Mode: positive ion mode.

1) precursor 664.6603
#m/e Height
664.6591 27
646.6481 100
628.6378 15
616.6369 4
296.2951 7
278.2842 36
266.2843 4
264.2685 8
Likely formula C43H85NO3 ([M+H]+, ion C43H86NO3+). Likely class: Sphingolipids. Retention time: 9.0 min.
Assigned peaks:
264.2685: C18H34N+
266.2843: C18H36N+
278.2842: C19H36N+
296.2951: C19H38NO+
628.6378: C43H82NO+ (2 H2O lost)
646.6481: C43H84NO2+ (H2O lost)
664.6591: C43H86NO3+ precursor

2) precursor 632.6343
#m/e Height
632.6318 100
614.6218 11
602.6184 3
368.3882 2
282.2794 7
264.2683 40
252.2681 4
The ion is C42H82NO2+. Retention time: 8.9 min.
Assigned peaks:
252.2681: C17H34N+
264.2683: C18H34N+
282.2794: C18H36NO+
614.6218: C42H80NO+ (H2O lost)
632.6318: C42H82NO2+ precursor

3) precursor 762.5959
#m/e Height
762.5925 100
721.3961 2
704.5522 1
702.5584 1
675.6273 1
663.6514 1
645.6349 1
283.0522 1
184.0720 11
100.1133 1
Lipid: PC 34:0 (C42H84NO8P, [M+H]+). Retention time: 8.5 min.

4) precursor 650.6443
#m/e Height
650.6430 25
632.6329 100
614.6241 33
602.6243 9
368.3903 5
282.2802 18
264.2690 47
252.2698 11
Lipid: Cer 18:1;O2/24:0 (C42H83NO3, [M+H]+). Retention time: 8.9 min.
Assigned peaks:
252.2698: C17H34N+
264.2690: C18H34N+
282.2802: C18H36NO+
368.3903: C24H50NO+
602.6243: C41H80NO+ (CH4O2 lost)
614.6241: C42H80NO+ (2 H2O lost)
632.6329: C42H82NO2+ (H2O lost)
650.6430: C42H84NO3+ precursor

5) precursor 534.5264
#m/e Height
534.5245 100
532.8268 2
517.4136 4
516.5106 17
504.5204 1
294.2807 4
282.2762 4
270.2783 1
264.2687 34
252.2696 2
Fragments are those of a ceramide. Mass fits Cer 18:1;O2/17:0, C35H69NO3, as [M+H-H2O]+. Retention time: 8.5 min.
Assigned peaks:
252.2696: C17H34N+
264.2687: C18H34N+
294.2807: C19H36NO+
534.5245: C35H68NO2+ precursor

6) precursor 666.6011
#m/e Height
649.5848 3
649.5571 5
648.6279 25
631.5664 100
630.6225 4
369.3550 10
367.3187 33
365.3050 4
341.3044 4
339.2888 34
DG 18:1_20:1, C41H76O5, [M+NH4]+; diacylglycerol by its class-specific fragments. Retention time: 8.5 min.
Assigned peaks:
339.2888: C21H39O3+
341.3044: C21H41O3+
365.3050: C23H41O3+
631.5664: C41H75O4+ (H2O + NH3 lost)

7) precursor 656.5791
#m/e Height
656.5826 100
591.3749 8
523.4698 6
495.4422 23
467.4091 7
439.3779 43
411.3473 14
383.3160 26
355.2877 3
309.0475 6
triacylglycerol; TG 36:0; C39H74O6; [M+NH4]+. Sum composition; the individual chains are not resolved. Retention time: 8.7 min.
Assigned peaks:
383.3160: C23H43O4+
411.3473: C25H47O4+
439.3779: C27H51O4+
467.4091: C29H55O4+
495.4422: C31H59O4+
523.4698: C33H63O4+
656.5826: C39H78NO6+ precursor

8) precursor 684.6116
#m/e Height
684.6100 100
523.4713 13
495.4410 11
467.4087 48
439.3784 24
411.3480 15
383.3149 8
triacylglycerol; TG 38:0; C41H78O6; [M+NH4]+. Retention time: 9.1 min.
Assigned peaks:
383.3149: C23H43O4+
411.3480: C25H47O4+
439.3784: C27H51O4+
467.4087: C29H55O4+
495.4410: C31H59O4+
523.4713: C33H63O4+
684.6100: C41H82NO6+ precursor

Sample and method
Organism or sample type: Homo sapiens
Material: plasma
Method: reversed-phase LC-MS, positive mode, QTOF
Clinical group: healthy control
Treatment: peak exercise
Study: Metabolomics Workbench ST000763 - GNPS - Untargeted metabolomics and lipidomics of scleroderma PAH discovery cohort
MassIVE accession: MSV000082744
